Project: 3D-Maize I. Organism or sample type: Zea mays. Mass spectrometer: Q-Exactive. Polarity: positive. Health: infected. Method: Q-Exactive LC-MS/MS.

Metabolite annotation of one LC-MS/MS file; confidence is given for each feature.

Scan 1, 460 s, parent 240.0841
strong (>30%): 87.0446 [C4H7O2+] 172.0968 [C8H14NO3+]
medium (5-30%): 158.0812 [C7H12NO3+] 173.1002 240.0840 [precursor]
weak (<5%): 86.0606 [C4H8NO+] 88.0480
Assignment: C9H15NNaO5+; most likely C9H15NO5 as [M+Na]+. No structure assigned. Another ion of the same compound would help confirm this. Estimated probability 0.90.

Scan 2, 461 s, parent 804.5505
strong (>30%): 86.0970 [C5H12N+] 146.9818 [C2H5NaO4P+] 621.4849
medium (5-30%): 81.0705 [C6H9+] 95.0860 [C7H11+] 599.5036 622.4883 623.4977 745.4770 [C41H71NaO8P+] 746.4802 747.4897 804.5500 [precursor]
weak (<5%): 93.0704 [C7H9+] 109.1015 [C8H13+]
Assignment: Ion formula C44H80NNaO8P+; adduct and structure open. Class: Glycerophospholipids. Estimated probability 1.00.

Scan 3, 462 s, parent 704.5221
strong (>30%): 575.5031 [C37H67O4+] 576.5067
medium (5-30%): 81.0705 [C6H9+] 83.0861 [C6H11+] 85.1018 [C6H13+] 93.0704 [C7H9+] 95.0860 [C7H11+] 97.1018 [C7H13+] 109.1015 [C8H13+] 123.1171 [C9H15+] 169.0261 [C4H10O5P+] 577.5103
weak (<5%): 121.1016 [C9H13+] 574.4897
Assignment: Ion formula C38H75NO8P+; adduct and structure open. Estimated probability 0.97.

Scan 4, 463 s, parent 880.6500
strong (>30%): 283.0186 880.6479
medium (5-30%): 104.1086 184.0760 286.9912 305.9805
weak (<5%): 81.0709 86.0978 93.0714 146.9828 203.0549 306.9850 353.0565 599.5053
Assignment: No annotation.

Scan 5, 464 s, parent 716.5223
strong (>30%): 81.0705 [C6H9+] 95.0860 [C7H11+] 575.5034 [C37H67O4+] 576.5065
medium (5-30%): 79.0548 [C6H7+] 83.0861 [C6H11+] 85.1017 [C6H13+] 93.0704 [C7H9+] 97.1016 [C7H13+] 107.0859 [C8H11+] 109.1015 [C8H13+] 123.1170 [C9H15+] 306.2788 [C20H36NO+] 577.5102
Assignment: [M+H]+ of PE 34:2, C39H74NO8P (rule-based lipid annotation).

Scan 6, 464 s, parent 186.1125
strong (>30%): 87.0446 [C4H7O2+] 101.0601 [C5H9O2+] 186.1125 [precursor]
medium (5-30%): 102.0634
weak (<5%): 88.0479 100.0761 [C5H10NO+] 119.9752
Assignment: Ion formula C9H16NO3+; adduct and structure open. Estimated probability 0.99.

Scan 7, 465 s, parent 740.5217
strong (>30%): 81.0705 [C6H9+] 95.0860 [C7H11+] 599.5027 [C39H67O4+] 600.5064
medium (5-30%): 79.0548 [C6H7+] 93.0704 [C7H9+] 107.0859 [C8H11+] 109.1015 [C8H13+] 120.9663 121.1013 [C9H13+] 123.1170 [C9H15+] 164.0082 598.4891 601.5138
Assignment: [M+H]+ of PE 36:4, C41H74NO8P (rule-based lipid annotation).

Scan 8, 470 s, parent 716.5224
strong (>30%): 95.0860 [C7H11+] 575.5032 [C37H67O4+] 576.5067
medium (5-30%): 79.0549 [C6H7+] 81.0705 [C6H9+] 83.0861 [C6H11+] 85.1017 [C6H13+] 93.0704 [C7H9+] 97.1017 [C7H13+] 109.1015 [C8H13+] 123.1170 [C9H15+] 306.2791 [C20H36NO+] 577.5103
weak (<5%): 239.2368 [C16H31O+]
Assignment: Lipid: PE 34:2 (C39H74NO8P, [M+H]+).
